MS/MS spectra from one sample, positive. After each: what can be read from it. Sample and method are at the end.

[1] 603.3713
strong (>30%): 143.1177 [C7H15N2O+] 171.0760 [C7H11N2O3+] 171.1121 [C8H15N2O2+] 173.1280 [C8H17N2O2+] 254.1498 [C12H20N3O3+] 272.1599 [C12H22N3O4+] 284.1589 [C13H22N3O4+] 323.1703 341.1811 454.2659
medium (5-30%): 144.1212 155.1172 [C8H15N2O+] 161.0918 [C6H13N2O3+] 172.1153 185.1263 189.0866 201.1222 [C9H17N2O3+] 211.1799 [C12H23N2O+] 238.1547 [C12H20N3O2+] 239.1732 245.1849 [C12H25N2O3+] 270.1442 [C12H20N3O4+] 273.1609 297.1535 298.1405 302.1690 [C13H24N3O5+] 324.1736 332.2152 342.1842 355.1960 359.1921 [C15H27N4O6+] 426.2685 444.2803 [C20H38N5O6+] 455.2715 472.2739 [C21H38N5O7+] 603.3650 [C27H51N6O9+ (precursor)]
-> Ion C27H51N6O9+, likely [M+H]+ of C27H50N6O9; structure open. Likely class: Carboxylic acids and derivatives. tR 4.2 min.

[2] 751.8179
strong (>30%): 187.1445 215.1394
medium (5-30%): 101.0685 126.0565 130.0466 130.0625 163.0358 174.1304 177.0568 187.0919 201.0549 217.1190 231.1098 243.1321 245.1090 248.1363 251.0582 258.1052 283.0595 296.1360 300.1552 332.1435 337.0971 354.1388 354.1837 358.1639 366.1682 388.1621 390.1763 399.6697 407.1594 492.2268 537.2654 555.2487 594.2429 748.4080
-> Unassigned. tR 4.4 min.

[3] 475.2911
strong (>30%): 120.0804 [C8H10N+] 229.1542 [C11H21N2O3+]
medium (5-30%): 219.1486 [C13H19N2O+] 230.1564
weak (<5%): 121.0836 183.1489 217.1326 220.1512 247.1416 376.2224
-> Ion C25H39N4O5+, likely [M+H]+ of C25H38N4O5; structure open. tR 4.6 min.
Structure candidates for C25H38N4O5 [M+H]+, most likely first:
- CCC(C)C(NC(=O)C1CCCN1C(=O)C(Cc1ccccc1)NC(=O)C(N)C(C)C)C(=O)O (in silico) (0.12)
- CC(C)CC(NC(=O)C1CCCN1C(=O)C(Cc1ccccc1)NC(=O)C(N)C(C)C)C(=O)O (in silico) (0.05)
- not listed (0.83)

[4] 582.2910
strong (>30%): 136.0752 [C8H10NO+] 188.0699 [C11H10NO2+] 205.0957 [C11H13N2O2+] 249.1590 [C14H21N2O2+] 277.1516 306.1438 [C15H20N3O4+]
medium (5-30%): 98.0960 [C6H12N+] 102.0526 119.0473 130.0629 132.0789 137.0761 159.0884 169.0732 [C8H11NO3+•] 183.1079 [C4H15N4O4+] 183.1509 187.1050 197.1264 203.0837 [C16H11+] 206.1003 215.1377 [C10H19N2O3+] 217.0963 [C12H13N2O2+] 245.0917 [C13H13N2O3+] 250.1628 260.1392 [C14H18N3O2+] 278.1570 288.1327 [C15H18N3O3+] 307.1469 316.1315 [C21H18NO2+] 317.1305 [C25H17+] 320.1660 378.2042 [C24H28NO3+] 401.2144 548.9854 563.2728 564.2774 [C30H38N5O6+ loss of H2O]
-> Ion C30H40N5O7+, likely [M+H]+ of C30H39N5O7; structure open. Likely class: Polypeptides. tR 4.6 min.
Structure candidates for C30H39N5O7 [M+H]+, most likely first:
- CCC(C)C(NC(=O)C(N)Cc1ccc(O)cc1)C(=O)NC(C(=O)NC(Cc1c[nH]c2ccccc12)C(=O)O)C(C)O (in silico) (0.09)
- CC(C)CC(NC(=O)C(N)Cc1ccc(O)cc1)C(=O)NC(C(=O)NC(Cc1c[nH]c2ccccc12)C(=O)O)C(C)O (in silico) (0.06)
- not listed (0.85)

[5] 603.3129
strong (>30%): 143.1183 [C7H15N2O+] 159.0913 [C10H11N2+] 171.1123 [C8H15N2O2+] 287.1373 [C16H19N2O3+] 300.1540 [C13H22N3O5+]
medium (5-30%): 102.0546 [C4H8NO2+] 118.0848 [C5H12NO2+] 129.0995 130.0644 [C9H8N+] 132.0787 136.0762 [C8H10NO+] 144.0786 153.0683 [C12H9+] 157.0614 160.0944 166.0865 [C9H12NO2+] 170.0591 [C11H8NO+] 186.0851 187.1469 [C14H19+] 253.0970 [C15H13N2O2+] 259.1439 [C15H19N2O2+] 270.1231 [C15H16N3O2+] 271.1214 [C19H15N2+] 272.1580 280.1159 [C14H18NO5+] 288.1357 298.1185 [C16H16N3O3+] 301.1595 304.1651 [C16H22N3O3+] 305.1666 316.1305 343.1642 [C19H23N2O4+] 415.1929 441.2004 [C24H29N2O6+] 458.2285 [C24H32N3O6+] 486.2315 [C24H32N5O6+]
-> Ion C29H43N6O8+, likely [M+H]+ of C29H42N6O8; structure open. Likely class: Polypeptides. tR 4.7 min.

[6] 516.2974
strong (>30%): 126.0212 [C2H8NO3S+] 208.0669 319.2377 337.2495 [C24H33O+] 462.2636 [C26H40NO4S+ loss of 3 H2O] 463.2719 [C23H43O7S+ loss of C3H3N]
medium (5-30%): 110.0688 138.0629 151.0743 [C9H11O2+] 159.1131 163.0375 [C9H7O3+] 177.0521 185.0945 [C13H13O+] 199.1468 [C15H19+] 209.1347 [C13H21S+] 213.1635 [C16H21+] 223.1456 [C17H19+] 224.1756 227.1431 [C16H19O+] 227.1754 241.1548 241.1956 [C18H25+] 255.1725 [C18H23O+] 274.1045 [C15H16NO4+] 277.0951 293.2314 [C15H33O5+] 295.2366 319.0786 323.1964 338.2581 [C24H34O+•] 352.1591 354.1687 355.2611 [C24H35O2+] 444.2588 469.7437 480.2730 [C26H42NO5S+ loss of 2 H2O]
-> [M+H]+ of C26H45NO7S: Taurocholic acid, CC(CCC(=O)NCCS(=O)(=O)O)C1CCC2C3C(O)CC4CC(O)CCC4(C)C3CC(O)C12C, or an isomer much like it. Likely class: Steroids and steroid derivatives. tR 5.1 min.
Structure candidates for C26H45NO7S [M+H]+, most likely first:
- Taurocholic acid, CC(CCC(=O)NCCS(=O)(=O)O)C1CCC2C3C(O)CC4CC(O)CCC4(C)C3CC(O)C12C (0.48)
- CC(CCC(=O)NCCS(=O)(=O)O)C1CCC2C3(O)CCC4CC(O)CCC4(C)C3CC(O)C12C (0.12)
- CC(CCC(=O)NCCS(=O)(=O)O)C1CCC2C3CC(O)C4CC(O)CCC4(C)C3CC(O)C12C (0.03)
- not listed (0.37)

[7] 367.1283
strong (>30%): 163.0386 [C9H7O3+ caffeoyl acylium]
medium (5-30%): 117.0328 [C8H5O+] 135.0437 [C8H7O2+ from *C=Cc1ccc(O)c(O)c1] 145.0274 [C9H5O2+] 146.0591 [C9H8NO+] 164.0421 188.0698 [C11H10NO2+ from *C(Cc1c[nH]c2ccccc12)C(=O)O]
weak (<5%): 136.0459 146.0303 159.0908 [C10H11N2+ tryptophan immonium] 205.0950 [C11H13N2O2+ from *NC(Cc1c[nH]c2ccccc12)C(=O)O]
-> N-Caffeoyltryptophan, C20H18N2O5, [M+H]+, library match (level 2). SMILES O=C(C=Cc1ccc(O)c(O)c1)NC(Cc1c[nH]c2ccccc12)C(=O)O A positional isomer or stereoisomer could give the same spectrum. Belongs to Organic acids and derivatives > Carboxylic acids and derivatives. tR 5.2 min.

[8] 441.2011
strong (>30%): 145.0277 [C9H5O2+] 177.0539 [C10H9O3+]
medium (5-30%): 117.0326 [C8H5O+] 149.0600 [C9H9O2+] 178.0570 265.1539 [C14H21N2O3+]
weak (<5%): 120.0786 124.0758 146.0322 163.0381 179.0590 248.1268 [C14H18NO3+] 291.1308 293.0825 317.1499
-> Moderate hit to Diferuloyl putrescine, c1cc(C=CC(=O)NCCCCNC(=O)C=Cc2ccc(O)c(OC)c2)cc(OC)c1O; C24H28N2O6 as [M+H]+. The formula is firmer than the structure. Belongs to Benzenoids / Phenols. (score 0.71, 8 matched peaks). tR 5.3 min.

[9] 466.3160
strong (>30%): 158.0782 201.1650 209.1308 [C16H17+] 213.1639 [C16H21+] 227.1429 [C16H19O+] 319.2419 [C24H31+] 337.2504 [C24H33O+] 412.2831 [C26H38NO3+ loss of 3 H2O] 413.2909
medium (5-30%): 106.0738 119.0829 123.1176 129.0699 133.1008 [C10H13+] 145.0990 147.1178 149.0988 155.0837 159.1165 [C12H15+] 161.0909 173.1293 175.1123 185.1339 195.1162 [C15H15+] 197.1284 199.1464 [C15H19+] 211.1448 214.1602 241.1592 [C17H21O+] 241.1946 [C18H25+] 243.1698 255.2050 295.2394 305.1908 338.2550 464.2126
-> Tentative: glycocholic acid (C26H43NO6, [M+H]+), CC(CCC(=O)NCC(=O)O)C1CCC2C3C(O)CC4CC(O)CCC4(C)C3CC(O)C12C, or a close isomer. (Lipids and lipid-like molecules / Steroids and steroid derivatives). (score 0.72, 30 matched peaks). tR 5.5 min.

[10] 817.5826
strong (>30%): 355.2631 [C24H35O2+] 373.2739 [C24H37O3+]
medium (5-30%): 247.1690 [C16H23O2+] 337.2518 [C24H33O+] 356.2661 374.2766
weak (<5%): 159.1158 207.1368 213.1631 245.1537 261.1840 313.2148 319.2408 338.2551 357.2681 375.2797 391.2840 [C24H39O4+]
-> Ion formula C48H81O10+; adduct and structure open. Likely class: Steroids and steroid derivatives. tR 5.5 min.
Structure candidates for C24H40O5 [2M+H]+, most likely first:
- cholic acid, CC(CCC(=O)O)C1CCC2C3C(O)CC4CC(O)CCC4(C)C3CC(O)C12C (0.30)
- not listed (0.70)

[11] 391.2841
strong (>30%): 147.1160 [C11H15+] 337.2516 [C24H33O+ loss of 3 H2O] 355.2622 [C24H35O2+ loss of 2 H2O]
medium (5-30%): 105.0696 [C8H9+] 107.0851 [C8H11+] 119.0857 [C9H11+] 121.1006 [C9H13+] 131.0852 [C10H11+] 133.1012 [C10H13+] 135.1162 [C10H15+] 145.1006 [C11H13+] 149.0959 [C10H13O+] 157.1006 [C12H13+] 159.1164 [C12H15+] 161.1320 [C12H17+] 169.1005 [C13H13+] 171.1152 [C13H15+] 173.1318 [C13H17+] 175.1464 [C13H19+] 185.1317 [C14H17+] 189.1273 [C13H17O+] 199.1471 [C15H19+] 207.1371 [C13H19O2+] 211.1470 [C16H19+] 213.1623 [C16H21+] 225.1635 227.1780 [C17H23+] 229.1581 [C16H21O+] 241.1934 [C18H25+] 247.1678 [C16H23O2+] 261.1834 [C17H25O2+] 267.2104 319.2410 [C24H31+ loss of H8O4] 338.2545 356.2651 373.2740 [C24H37O3+ loss of H2O]
-> Neutral formula C24H40O5 ([M+H-H2O]+); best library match cholic acid, SMILES C1CC2(C)C(CC1O)CC(O)C1C2CC(O)C2(C)C(C(C)CCC(=O)O)CCC12. Could also be Muricholic acid (CC(CCC(=O)O)C1CCC2C3C(O)C(O)C4CC(O)CCC4(C)C3CCC12C). Class: Lipids and lipid-like molecules / Steroids and steroid derivatives. tR 5.6 min.

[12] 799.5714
strong (>30%): 355.2623 [C24H35O2+] 373.2727 [C24H37O3+]
medium (5-30%): 217.1162 243.1763 244.1250 245.1494 247.1680 [C16H23O2+] 319.2407 [C24H31+] 337.2521 [C24H33O+] 338.2546 356.2645 373.1732 374.2756 442.2621 470.2609 471.2575 [C24H39O9+] 525.2939
weak (<5%): 136.0734 159.1137 161.1325 [C12H17+] 173.1309 [C13H17+] 183.1078 196.1407 201.1207 217.1591 [C15H21O+] 228.1328 260.0876 284.1543 335.2384 357.1738 357.2660 378.1473 467.2760 [C29H39O5+] 583.3544 687.3262 782.3958
-> Ion formula C48H79O9+; adduct and structure open. Another ion of the same compound would help confirm this. tR 5.6 min.

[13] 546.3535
strong (>30%): 156.0766 [C6H10N3O2+] 492.3225 [C30H42N3O3+ loss of 3 H2O] 510.3338 [C30H44N3O4+ loss of 2 H2O] 528.3417 [C30H46N3O5+ loss of H2O] 546.3521 [C30H48N3O6+ (precursor)]
medium (5-30%): 110.0717 [C5H8N3+] 145.0290 161.1339 177.0527 199.1470 [C15H19+] 201.1222 209.1347 229.1548 275.1466 281.2002 309.2554 319.2413 [C24H31+] 337.2536 [C24H33O+] 338.2563 355.2650 407.1655 411.2048 412.2859 445.2046 493.3268 511.3344 512.3352 529.3483 530.3449
weak (<5%): 140.0671 159.0891 422.2197 427.1977 428.1964 446.3128 474.3106 [C30H40N3O2+ loss of H8O4]
-> Formula C30H47N3O6, ion [M+H]+. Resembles His-CA (CC(CCC(=O)NC(Cc1c[nH]cn1)C(=O)O)C1CCC2C3C(O)CC4CC(O)CCC4(C)C3CC(O)C12C) but not peak for peak; possibly an isomer. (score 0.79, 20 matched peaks). tR 5.6 min.

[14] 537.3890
strong (>30%): 337.2514 483.3571 [C30H47N2O3+ loss of 3 H2O] 501.3695 [C30H49N2O4+ loss of 2 H2O] 537.3895 [C30H53N2O6+ (precursor)]
medium (5-30%): 120.0811 123.0808 129.1011 [C6H13N2O+] 130.0863 [C6H12NO2+] 147.1122 [C6H15N2O2+] 159.1128 [C7H15N2O2+] 195.1138 209.1328 [C16H17+] 213.1632 [C16H21+] 223.1487 [C17H19+] 227.1407 [C16H19O+] 229.1616 255.1759 319.2363 [C19H31N2O2+] 338.2514 [C16H36NO6+] 394.2167 411.2166 429.2274 447.2459 484.3623 485.3613 502.3677 519.3783 [C30H51N2O5+ loss of H2O] 520.3834
weak (<5%): 128.0714 137.0965 138.0890 183.1142 227.1817 263.1817 295.2349 [C17H31N2O2+] 320.2427 [C16H34NO5+]
-> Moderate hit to Lys-CA, CC(CCC(=O)NC(CCCCN)C(=O)O)C1CCC2C3C(O)CC4CC(O)CCC4(C)C3CC(O)C12C; C30H52N2O6 as [M+H]+. The formula is firmer than the structure. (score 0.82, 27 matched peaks). tR 5.7 min.

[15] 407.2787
strong (>30%): 197.1310 [C15H17+] 213.1635 [C16H21+] 243.1359 307.2407 [C23H31+] 325.2492 [C23H33O+ loss of CH6O4] 335.2350 [C24H31O+ loss of H8O4] 353.2470 [C24H33O2+ loss of 3 H2O]
medium (5-30%): 107.0861 [C8H11+] 109.1008 [C8H13+] 131.0843 [C10H11+] 133.1008 [C10H13+] 143.0862 145.1011 [C11H13+] 147.1162 [C11H15+] 149.1312 [C11H17+] 157.1012 [C12H13+] 159.1163 [C12H15+] 161.1329 [C12H17+] 171.1164 [C13H15+] 173.1305 [C13H17+] 183.1167 [C14H15+] 185.1317 [C14H17+] 198.1357 199.1475 [C15H19+] 211.1476 [C16H19+] 225.1632 227.1418 231.1722 [C16H23O+] 257.1527 259.1687 295.2039 [C21H27O+] 308.2471 317.2257 [C24H29+ loss of H10O5] 336.2384 354.2500 371.2572 [C24H35O3+ loss of 2 H2O]
-> Putatively 3-alpha-7-beta-12-keto (C24H38O5, [M+H]+): C12CCC(C(C)CCC(=O)O)C1(C)C(=O)CC1C2C(O)CC2CC(O)CCC21C. Class: Lipids and lipid-like molecules > Steroids and steroid derivatives. tR 5.8 min.

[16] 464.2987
strong (>30%): 183.1153 [C14H15+] 199.1450 209.1322 [C16H17+] 225.1615 [C17H21+] 227.1428 [C16H19O+] 253.1569 [C18H21O+] 317.2253 [C24H29+] 335.2361 [C24H31O+] 336.2409 353.2468 [C24H33O2+] 428.2804 [C26H38NO4+ loss of 2 H2O]
medium (5-30%): 91.0531 [C7H7+] 120.0824 131.0837 145.0971 157.1020 158.0750 159.1181 185.1316 [C14H17+] 189.1275 [C13H17O+] 197.1320 [C15H17+] 207.1168 [C16H15+] 215.1731 235.1478 [C18H19+] 239.1452 241.1620 249.1621 [C19H21+] 275.1808 293.2241 318.2266 328.1852 [C17H28O6+•] 354.2487 371.2581 [C24H35O3+ loss of C2H7NO3] 382.2740 [C25H36NO2+ loss of CH6O4] 410.2679 [C26H36NO3+ loss of 3 H2O] 446.2948
-> Ion C26H42NO6+, likely [M+H]+ of C26H41NO6; structure open. Likely class: Steroids and steroid derivatives. tR 5.9 min.
Structure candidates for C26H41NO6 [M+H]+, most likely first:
- 7-oxo-glycodeoxycholate, CC(CCC(=O)NCC(=O)O)C1CCC2C3C(=O)CC4CC(O)CCC4(C)C3CC(O)C12C (0.50)
- not listed (0.50)

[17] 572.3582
strong (>30%): 136.0748 [C8H10NO+ tyrosine immonium] 165.0535 [C9H9O3+ from *C(Cc1ccc(O)cc1)C(=O)O] 182.0800 [C9H12NO3+ from *NC(Cc1ccc(O)cc1)C(=O)O] 319.2414 [C24H31+] 337.2516 [C24H33O+] 518.3248 [C33H44NO4+ loss of 3 H2O]
medium (5-30%): 145.1025 149.0933 159.1169 [C12H15+] 171.1159 [C13H15+] 175.1475 183.0836 199.1465 [C15H19+] 209.1317 [C16H17+] 211.1485 [C16H19+] 213.1623 [C16H21+] 223.1486 [C17H19+] 225.1612 [C17H21+] 227.1422 [C16H19O+] 227.1794 [C17H23+] 229.1563 [C16H21O+] 237.1646 [C18H21+] 241.1577 [C17H21O+] 241.1953 [C18H25+] 243.1753 255.1725 [C18H23O+] 264.1212 [C14H18NO4+ from *C(C)CCC(=O)NC(Cc1ccc(O)cc1)C(=O)O] 295.2056 [C21H27O+] 295.2419 [C22H31+] 320.2438 338.2532 355.2645 472.3220 519.3282 520.3359 536.3367 [C33H46NO5+ loss of 2 H2O]
-> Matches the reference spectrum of Tyr-CA. Formula C33H49NO7, ion [M+H]+, structure CC(CCC(=O)NC(Cc1ccc(O)cc1)C(=O)O)C1CCC2C3C(O)CC4CC(O)CCC4(C)C3CC(O)C12C. A positional isomer or stereoisomer could give the same spectrum. tR 6.0 min.

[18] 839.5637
strong (>30%): 431.2768
medium (5-30%): 355.2627 [C24H35O2+] 356.2654 373.2721 432.2797 449.2870
weak (<5%): 433.2812 450.2894 837.5175
-> Ion formula C48H80NaO10+; adduct and structure open. Likely class: Steroids and steroid derivatives. tR 6.0 min.

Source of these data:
Organisms in the study include: Homo sapiens, Rattus norvegicus
Instrument: maXis
Preparation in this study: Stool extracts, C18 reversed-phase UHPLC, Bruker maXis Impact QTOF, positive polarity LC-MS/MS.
Material: stool
Method: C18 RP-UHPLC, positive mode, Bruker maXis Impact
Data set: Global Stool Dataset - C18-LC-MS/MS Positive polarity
Keywords: Stool
MassIVE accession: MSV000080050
